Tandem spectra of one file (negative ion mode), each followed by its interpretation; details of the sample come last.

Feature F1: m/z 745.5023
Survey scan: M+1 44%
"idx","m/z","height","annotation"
"1","78.9591","361","O3P-"
"2","152.9960","135","C3H6O5P-"
"3","171.0064","36",""
"4","253.2175","1000","C16H29O2-"
"5","255.2333","46","C16H31O2-"
"6","279.2332","61","C18H31O2-"
"7","281.2488","749","C18H33O2-"
"8","282.2518","72",""
"9","745.5028","37","precursor"
Assignment: Head-group and chain ions give phosphatidylglycerol (or its isomer BMP): PG 16:1_18:1, C40H75O10P, [M-H]-. Observed at 74 s. Energy setting: 77.

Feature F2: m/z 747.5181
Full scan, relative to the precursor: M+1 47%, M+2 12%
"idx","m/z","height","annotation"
"1","78.9591","191","O3P-"
"2","152.9962","107","C3H6O5P-"
"3","171.0067","34",""
"4","253.2174","72","C16H29O2-"
"5","255.2330","384","C16H31O2-"
"6","281.2487","1000","C18H33O2-"
"7","747.5177","69","precursor"
Assignment: Head-group and chain ions give phosphatidylglycerol (or its isomer BMP): PG 16:0_18:1, C40H77O10P, [M-H]-. Observed at 66 s. Energy setting: 77.

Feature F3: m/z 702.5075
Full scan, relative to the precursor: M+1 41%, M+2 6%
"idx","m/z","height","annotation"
"1","78.9591","164","O3P-"
"2","140.0122","64","C2H7NO4P-"
"3","196.0384","39",""
"4","253.2173","91","C16H29O2-"
"5","255.2329","344","C16H31O2-"
"6","267.2330","1000","C17H31O2-"
"7","281.2498","44","C18H33O2-"
Assignment: PE 16:0_17:1, C38H74NO8P, [M-H]-; phosphatidylethanolamine by its class-specific fragments. Observed at 72 s. Energy setting: 77.

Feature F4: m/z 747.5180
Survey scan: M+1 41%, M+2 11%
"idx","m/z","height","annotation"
"1","78.9591","246","O3P-"
"2","152.9961","110","C3H6O5P-"
"3","171.0069","35",""
"4","253.2174","74","C16H29O2-"
"5","255.2331","396","C16H31O2-"
"6","281.2488","1000","C18H33O2-"
"7","747.5185","50","precursor"
Assignment: Level 3: PG 16:0_18:1 | C40H77O10P | [M-H]-. Observed at 62 s. Energy setting: 77.

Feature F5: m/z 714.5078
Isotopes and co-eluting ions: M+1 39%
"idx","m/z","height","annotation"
"1","78.9591","141","O3P-"
"2","140.0121","52","C2H7NO4P-"
"3","196.0378","31",""
"4","253.2175","1000","C16H29O2-"
"5","279.2332","39",""
"6","281.2487","574","C18H33O2-"
Assignment: [M-H]- of PE 16:1_18:1, C39H74NO8P (rule-based lipid annotation). Observed at 69 s. Energy setting: 77.

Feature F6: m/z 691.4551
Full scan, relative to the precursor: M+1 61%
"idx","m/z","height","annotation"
"1","78.9591","402","O3P-"
"2","152.9962","154","C3H6O5P-"
"3","171.0061","53","C3H8O6P-"
"4","225.1866","123","C14H25O2-"
"5","227.2017","343","C14H27O2-"
"6","253.2175","1000","C16H29O2-"
"7","254.2201","308",""
"8","255.2328","870","C16H31O2-"
"9","256.2363","603",""
"10","257.2393","68",""
Assignment: [M-H]- of PG 30:1, C36H69O10P (rule-based lipid annotation). Observed at 66 s. Energy setting: 77.

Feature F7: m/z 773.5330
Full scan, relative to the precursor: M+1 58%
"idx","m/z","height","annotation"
"1","152.9960","87","C3H6O5P-"
"2","281.2487","1000","C18H33O2-"
Assignment: phosphatidylglycerol (or its isomer BMP); PG 18:1_18:1; C42H79O10P; [M-H]-. Observed at 76 s. Energy setting: 77.

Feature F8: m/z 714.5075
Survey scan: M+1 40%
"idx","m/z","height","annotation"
"1","78.9591","143","O3P-"
"2","140.0120","59","C2H7NO4P-"
"3","196.0380","34",""
"4","253.2175","1000","C16H29O2-"
"5","279.2329","39",""
"6","281.2487","575","C18H33O2-"
Assignment: Lipid: PE 16:1_18:1 (C39H74NO8P, [M-H]-). Observed at 62 s. Energy setting: 77.

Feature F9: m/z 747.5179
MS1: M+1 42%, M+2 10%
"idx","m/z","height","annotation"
"1","78.9591","283","O3P-"
"2","152.9960","122","C3H6O5P-"
"3","171.0070","40","C3H8O6P-"
"4","253.2174","92","C16H29O2-"
"5","254.2217","40",""
"6","255.2330","408","C16H31O2-"
"7","281.2486","1000","C18H33O2-"
"8","283.2621","31",""
"9","747.5226","50","precursor"
Assignment: phosphatidylglycerol (or its isomer BMP); PG 16:0_18:1; C40H77O10P; [M-H]-. Observed at 74 s. Energy setting: 77.

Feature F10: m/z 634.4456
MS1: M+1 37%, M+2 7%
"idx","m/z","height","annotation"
"1","78.9591","225","O3P-"
"2","140.0117","60","C2H7NO4P-"
"3","199.1705","1000","C12H23O2-"
"4","227.2019","461","C14H27O2-"
"5","255.2334","416","C16H31O2-"
"6","283.2480","43",""
"7","545.4169","44",""
Assignment: [M-H]- of PE 28:0, C33H66NO8P (rule-based lipid annotation). Observed at 69 s. Energy setting: 77.

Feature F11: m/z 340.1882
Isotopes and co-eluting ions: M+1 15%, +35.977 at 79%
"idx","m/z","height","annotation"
"1","82.0302","122","C4H4NO-"
"2","116.0720","1000","C5H10NO2-"
"3","127.0517","172","C5H7N2O2-"
"4","130.0874","453","C6H12NO2-"
"5","180.1034","167","C10H14NO2-"
"6","185.1667","131","C10H21N2O-"
"7","209.0942","139","C10H13N2O3-"
"8","223.1095","347","C11H15N2O3-"
"9","296.1983","295","C15H26N3O3- (loss of CO2)"
"10","340.1908","367","precursor"
Assignment: The ion is C16H26N3O5-. Estimated probability 0.99. Observed at 67 s. Energy setting: 77.

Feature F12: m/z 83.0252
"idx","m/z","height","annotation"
"1","40.0068","146",""
"2","41.0145","440",""
"3","68.0017","83","C2N2O-•"
"4","83.0251","1000","precursor"
Assignment: C3H3N2O-; most likely C3H4N2O as [M-H]-. No structure assigned. Estimated probability 0.99. Observed at 72 s. Energy setting: 77.
Chance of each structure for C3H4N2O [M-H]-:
- N-cyanoacetamide, CC(=O)NC#N (0.43)
- other (0.57)

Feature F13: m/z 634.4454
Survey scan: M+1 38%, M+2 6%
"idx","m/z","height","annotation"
"1","78.9591","208","O3P-"
"2","140.0126","76","C2H7NO4P-"
"3","199.1705","1000","C12H23O2-"
"4","199.1942","51",""
"5","227.2021","487","C14H27O2-"
"6","255.2330","456","C16H31O2-"
Assignment: Level 3: PE 28:0 | C33H66NO8P | [M-H]-. Observed at 62 s. Energy setting: 77.

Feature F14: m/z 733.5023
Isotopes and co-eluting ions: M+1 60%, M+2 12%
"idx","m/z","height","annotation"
"1","78.9592","360","O3P-"
"2","152.9961","115","C3H6O5P-"
"3","227.0343","41","C13H7O4-"
"4","241.2174","46","C15H29O2-"
"5","253.2180","114","C16H29O2-"
"6","255.2337","406","C16H31O2-"
"7","267.2335","1000","C17H31O2-"
"8","281.2481","163","C18H33O2-"
"9","602.5027","35",""
"10","733.5071","84","precursor"
Assignment: Fragments are those of a phosphatidylglycerol (or its isomer BMP). Mass fits PG 16:0_17:1, C39H75O10P, as [M-H]-. Observed at 63 s. Energy setting: 77.

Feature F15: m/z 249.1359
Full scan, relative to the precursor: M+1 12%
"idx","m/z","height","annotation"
"1","61.0473","100",""
"2","67.0303","230","C3H3N2-"
"3","169.0984","1000","C8H13N2O2- (loss of C4H4N2)"
"4","249.1379","165","precursor"
Assignment: C12H17N4O2-; most likely C12H18N4O2 as [M-H]-. No structure assigned. Likely class: Carboxylic acids and derivatives. Estimated probability 0.94. Observed at 65 s. Energy setting: 77.
Chance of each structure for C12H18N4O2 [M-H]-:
- Cyclo(histidyl-leucyl), CC(C)CC1NC(=O)C(Cc2cnc[nH]2)NC1=O (0.19)
- other (0.81)

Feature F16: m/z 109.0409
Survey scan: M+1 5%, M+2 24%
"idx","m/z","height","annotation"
"1","40.0193","80","C2H2N- (loss of C3H3NO)"
"2","41.9987","53","CNO- (loss of C4H5N)"
"3","50.0037","111","C3N- (loss of C2H5NO)"
"4","58.0300","78",""
"5","65.0145","47","C3HN2- (loss of C2H4O)"
"6","67.0303","1000","C3H3N2- (loss of C2H2O)"
"7","68.0143","77","C3H2NO- (loss of C2H3N)"
"8","76.9700","79",""
"9","82.0297","197","C4H4NO- (loss of HCN)"
"10","109.0410","629","precursor"
Assignment: C5H5N2O-; most likely C5H6N2O as [M-H]-. No structure assigned. Estimated probability 0.99. Observed at 74 s. Energy setting: 77.
Chance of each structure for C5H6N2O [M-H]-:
- N-[(Z)-2-cyanoethenyl]acetamide, CC(=O)NC=CC#N (0.31)
- N-(1-cyanoethenyl)acetamide, C=C(C#N)NC(C)=O (0.08)
- other (0.61)

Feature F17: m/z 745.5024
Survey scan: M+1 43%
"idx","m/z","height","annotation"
"1","78.9591","271","O3P-"
"2","152.9963","125","C3H6O5P-"
"3","171.0070","37",""
"4","253.1833","32",""
"5","253.2174","1000","C16H29O2-"
"6","255.2337","31",""
"7","279.2330","59","C18H31O2-"
"8","281.2487","696","C18H33O2-"
"9","282.2520","51",""
"10","745.5049","56","precursor"
Assignment: Head-group and chain ions give phosphatidylglycerol (or its isomer BMP): PG 16:1_18:1, C40H75O10P, [M-H]-. Observed at 70 s. Energy setting: 77.

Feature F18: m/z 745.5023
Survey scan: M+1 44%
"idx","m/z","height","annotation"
"1","78.9591","209","O3P-"
"2","152.9960","118","C3H6O5P-"
"3","171.0066","35",""
"4","253.2175","1000","C16H29O2-"
"5","279.2332","65","C18H31O2-"
"6","281.2487","710","C18H33O2-"
"7","282.2516","39",""
"8","745.5044","78","precursor"
Assignment: phosphatidylglycerol (or its isomer BMP); PG 16:1_18:1; C40H75O10P; [M-H]-. Observed at 63 s. Energy setting: 77.

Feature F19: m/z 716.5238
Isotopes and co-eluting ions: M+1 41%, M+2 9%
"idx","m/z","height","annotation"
"1","78.9592","706","O3P-"
"2","152.9959","103","C3H6O5P-"
"3","253.2180","555","C16H29O2-"
"4","254.2196","353",""
"5","255.2325","507","C16H31O2-"
"6","256.2365","423",""
"7","257.2392","145",""
"8","281.2494","864","C18H33O2-"
"9","282.2523","1000",""
"10","283.2577","582",""
Assignment: Lipid: PE 16:0_18:1 (C39H76NO8P, [M-H]-). Observed at 70 s. Energy setting: 77.

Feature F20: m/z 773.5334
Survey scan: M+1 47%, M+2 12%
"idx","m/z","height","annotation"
"1","152.9960","79","C3H6O5P-"
"2","281.2488","1000","C18H33O2-"
"3","773.5345","32","precursor"
Assignment: Level 3: PG 18:1_18:1 | C42H79O10P | [M-H]-. Observed at 63 s. Energy setting: 77.

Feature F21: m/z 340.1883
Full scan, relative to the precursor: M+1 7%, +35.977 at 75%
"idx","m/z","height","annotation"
"1","116.0718","1000","C5H10NO2-"
"2","130.0875","416","C6H12NO2-"
"3","138.0952","75",""
"4","180.1040","132","C10H14NO2-"
"5","185.1661","160","C10H21N2O-"
"6","197.1333","73","C15H17-"
"7","209.0921","83",""
"8","223.1085","425","C11H15N2O3-"
"9","296.1981","319","C15H26N3O3- (loss of CO2)"
"10","340.1872","420","precursor"
Assignment: The ion is C16H26N3O5-. Estimated probability 0.99. Observed at 63 s. Energy setting: 77.

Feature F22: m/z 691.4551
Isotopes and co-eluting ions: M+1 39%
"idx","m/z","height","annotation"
"1","78.9592","488","O3P-"
"2","140.0119","62",""
"3","152.9961","141","C3H6O5P-"
"4","225.1865","110","C14H25O2-"
"5","227.2025","464","C14H27O2-"
"6","253.2176","1000","C16H29O2-"
"7","254.2205","246",""
"8","255.2329","850","C16H31O2-"
"9","256.2366","688",""
"10","281.2489","62","C18H33O2-"
Assignment: PG 14:0_16:1, C36H69O10P, [M-H]-; phosphatidylglycerol (or its isomer BMP) by its class-specific fragments. Observed at 62 s. Energy setting: 77.

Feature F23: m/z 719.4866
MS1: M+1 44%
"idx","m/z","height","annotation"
"1","78.9591","203","O3P-"
"2","152.9961","110","C3H6O5P-"
"3","171.0067","35",""
"4","227.2028","34",""
"5","253.2176","1000","C16H29O2-"
"6","255.2332","366","C16H31O2-"
"7","281.2495","70","C18H33O2-"
"8","719.4872","58","precursor"
Assignment: Head-group and chain ions give phosphatidylglycerol (or its isomer BMP): PG 16:0_16:1, C38H73O10P, [M-H]-. Observed at 68 s. Energy setting: 77.

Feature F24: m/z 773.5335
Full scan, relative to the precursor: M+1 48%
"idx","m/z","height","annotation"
"1","152.9962","60","C3H6O5P-"
"2","281.2487","1000","C18H33O2-"
Assignment: Level 3: PG 18:1_18:1 | C42H79O10P | [M-H]-. Observed at 70 s. Energy setting: 77.

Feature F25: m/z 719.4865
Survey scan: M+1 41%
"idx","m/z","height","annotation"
"1","78.9591","261","O3P-"
"2","152.9960","113","C3H6O5P-"
"3","171.0064","33",""
"4","227.2020","33",""
"5","253.2175","1000","C16H29O2-"
"6","255.2330","397","C16H31O2-"
"7","281.2489","71","C18H33O2-"
"8","719.4863","45","precursor"
Assignment: Lipid: PG 16:0_16:1 (C38H73O10P, [M-H]-). Observed at 75 s. Energy setting: 77.

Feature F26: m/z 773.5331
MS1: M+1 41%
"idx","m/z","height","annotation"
"1","152.9959","76","C3H6O5P-"
"2","281.2488","1000","C18H33O2-"
"3","773.5341","37","precursor"
Assignment: Lipid: PG 18:1_18:1 (C42H79O10P, [M-H]-). Observed at 66 s. Energy setting: 77.

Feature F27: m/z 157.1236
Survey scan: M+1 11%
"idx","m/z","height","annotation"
"1","45.0550","37",""
"2","59.0139","193","C2H3O2- (loss of C7H14)"
"3","81.0374","41",""
"4","157.1237","1000","precursor"
Assignment: C9H17O2-; most likely C9H18O2 as [M-H]-. No structure assigned. Estimated probability 0.98. Observed at 67 s. Energy setting: 77.
Chance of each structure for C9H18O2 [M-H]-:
- Heptyl acetate, CCCCCCCOC(C)=O (0.08)
- 3,5,5-trimethyl-hexanoic acid, CC(CC(=O)O)CC(C)(C)C (0.08)
- 3,3,5-trimethylhexanoic acid, CC(C)CC(C)(C)CC(=O)O (0.04)
- 3-ethylheptanoic acid, CCCCC(CC)CC(=O)O (0.03)
- 4-Methyl-octanoic Acid, CCCCC(C)CCC(=O)O (0.03)
- other (0.74)

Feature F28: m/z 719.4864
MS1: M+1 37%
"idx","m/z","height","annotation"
"1","78.9592","193","O3P-"
"2","152.9958","101","C3H6O5P-"
"3","171.0065","31",""
"4","227.2025","37",""
"5","253.2175","1000","C16H29O2-"
"6","255.2332","380","C16H31O2-"
"7","281.2489","60","C18H33O2-"
"8","483.2735","30",""
"9","719.4852","55","precursor"
Assignment: phosphatidylglycerol (or its isomer BMP); PG 16:0_16:1; C38H73O10P; [M-H]-. Observed at 72 s. Energy setting: 77.

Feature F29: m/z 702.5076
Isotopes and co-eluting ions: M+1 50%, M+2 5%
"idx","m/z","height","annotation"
"1","78.9591","163","O3P-"
"2","140.0119","44","C2H7NO4P-"
"3","196.0384","35",""
"4","253.2170","94","C16H29O2-"
"5","255.2332","363","C16H31O2-"
"6","267.2332","1000","C17H31O2-"
"7","281.2498","40","C18H33O2-"
Assignment: PE 16:0_17:1, C38H74NO8P, [M-H]-; phosphatidylethanolamine by its class-specific fragments. Chain lengths come from the fragments; sn-positions and double-bond positions are open. Observed at 64 s. Energy setting: 77.

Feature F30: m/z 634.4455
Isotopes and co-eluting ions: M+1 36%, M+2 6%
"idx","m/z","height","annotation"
"1","78.9594","178","O3P-"
"2","132.1726","31",""
"3","140.0121","56","C2H7NO4P-"
"4","196.0382","44","C5H11NO5P-"
"5","199.1705","1000","C12H23O2-"
"6","227.2019","467","C14H27O2-"
"7","255.2333","347","C16H31O2-"
Assignment: Lipid: PE 28:0 (C33H66NO8P, [M-H]-). Observed at 65 s. Energy setting: 77.

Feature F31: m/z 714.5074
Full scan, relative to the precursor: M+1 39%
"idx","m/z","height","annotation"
"1","78.9591","140","O3P-"
"2","140.0121","60","C2H7NO4P-"
"3","196.0381","34",""
"4","253.2176","1000","C16H29O2-"
"5","279.2328","36",""
"6","281.2488","575","C18H33O2-"
Assignment: phosphatidylethanolamine; PE 16:1_18:1; C39H74NO8P; [M-H]-. Observed at 65 s. Energy setting: 77.

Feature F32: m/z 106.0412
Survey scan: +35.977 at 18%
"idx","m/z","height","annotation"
"1","41.0146","779",""
"2","64.0194","72","C4H2N- (loss of CH2N2)"
"3","65.0146","102","C3HN2- (loss of C2H3N)"
"4","106.0413","1000","precursor"
Assignment: C5H4N3-; most likely C5H5N3 as [M-H]-. No structure assigned. Estimated probability 0.90. Observed at 72 s. Energy setting: 77.
Chance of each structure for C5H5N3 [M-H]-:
- 5-ethynyl-1H-imidazol-2-amine, C#Cc1cnc(N)[nH]1 (0.11)
- CC(CC#N)=NC#N (in silico) (0.04)
- other (0.85)

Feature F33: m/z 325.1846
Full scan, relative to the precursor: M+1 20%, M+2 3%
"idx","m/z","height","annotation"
"1","79.9575","337",""
"2","87.9868","34",""
"3","119.0503","91","C8H7O-"
"4","183.0126","275","C8H7O3S-"
"5","325.1848","1000","precursor"
Assignment: C18H29O3S-; most likely C18H30O3S as [M-H]-. No structure assigned. Likely class: Benzene and substituted derivatives. Estimated probability 0.98. Observed at 73 s. Energy setting: 77.
Chance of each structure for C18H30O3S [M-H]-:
- 4-dodecan-3-ylbenzenesulfonic acid, CCCCCCCCCC(CC)c1ccc(S(=O)(=O)O)cc1 (0.14)
- 2-dodecan-3-ylbenzenesulfonic acid, CCCCCCCCCC(CC)c1ccccc1S(=O)(=O)O (0.05)
- 4-dodecan-2-ylbenzenesulfonic acid, CCCCCCCCCCC(C)c1ccc(S(=O)(=O)O)cc1 (0.05)
- other (0.76)

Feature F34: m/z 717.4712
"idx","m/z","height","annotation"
"1","78.9591","458","O3P-"
"2","140.0124","97",""
"3","152.9959","44","C3H6O5P-"
"4","196.0386","43",""
"5","253.2175","652","C16H29O2-"
"6","254.2209","93",""
"7","255.2331","435","C16H31O2-"
"8","256.2367","300",""
"9","281.2487","1000","C18H33O2-"
"10","282.2522","762",""
Assignment: C38H70O10P-; most likely C38H71O10P as [M-H]-. No structure assigned. Estimated probability 0.97. Observed at 65 s. Energy setting: 77.

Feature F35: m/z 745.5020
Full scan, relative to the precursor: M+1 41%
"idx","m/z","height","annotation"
"1","78.9592","331","O3P-"
"2","152.9962","134","C3H6O5P-"
"3","171.0070","44","C3H8O6P-"
"4","253.2175","1000","C16H29O2-"
"5","279.2328","62","C18H31O2-"
"6","281.2487","651","C18H33O2-"
"7","282.2533","31",""
"8","745.5044","48","precursor"
Assignment: phosphatidylglycerol (or its isomer BMP); PG 16:1_18:1; C40H75O10P; [M-H]-. Observed at 66 s. Energy setting: 77.

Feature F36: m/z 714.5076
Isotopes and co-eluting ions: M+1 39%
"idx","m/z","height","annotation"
"1","78.9591","163","O3P-"
"2","140.0121","63","C2H7NO4P-"
"3","196.0380","43","C5H11NO5P-"
"4","253.2175","1000","C16H29O2-"
"5","279.2329","34",""
"6","281.2487","578","C18H33O2-"
Assignment: Lipid: PE 16:1_18:1 (C39H74NO8P, [M-H]-). Observed at 74 s. Energy setting: 77.

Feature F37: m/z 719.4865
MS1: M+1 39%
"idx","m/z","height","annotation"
"1","78.9591","240","O3P-"
"2","152.9960","106","C3H6O5P-"
"3","171.0067","32",""
"4","227.2014","32",""
"5","253.2174","1000","C16H29O2-"
"6","255.2330","370","C16H31O2-"
"7","281.2491","66","C18H33O2-"
"8","719.4873","43","precursor"
Assignment: Lipid: PG 16:0_16:1 (C38H73O10P, [M-H]-). Observed at 65 s. Energy setting: 77.

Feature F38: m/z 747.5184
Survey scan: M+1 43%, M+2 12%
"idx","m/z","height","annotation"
"1","78.9592","240","O3P-"
"2","152.9959","121","C3H6O5P-"
"3","253.2178","91","C16H29O2-"
"4","254.2206","35",""
"5","255.2330","419","C16H31O2-"
"6","281.2487","1000","C18H33O2-"
"7","283.2631","32",""
"8","747.5154","42","precursor"
Assignment: Lipid: PG 16:0_18:1 (C40H77O10P, [M-H]-). Observed at 70 s. Energy setting: 77.

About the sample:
Species: Escherichia coli
Mass spectrometer: Thermo Orbitrap Exploris 240
Material: bacterial cell pellet
Strain: clinical isolate
Treatment: untreated growth control
Time: 0 h
Study: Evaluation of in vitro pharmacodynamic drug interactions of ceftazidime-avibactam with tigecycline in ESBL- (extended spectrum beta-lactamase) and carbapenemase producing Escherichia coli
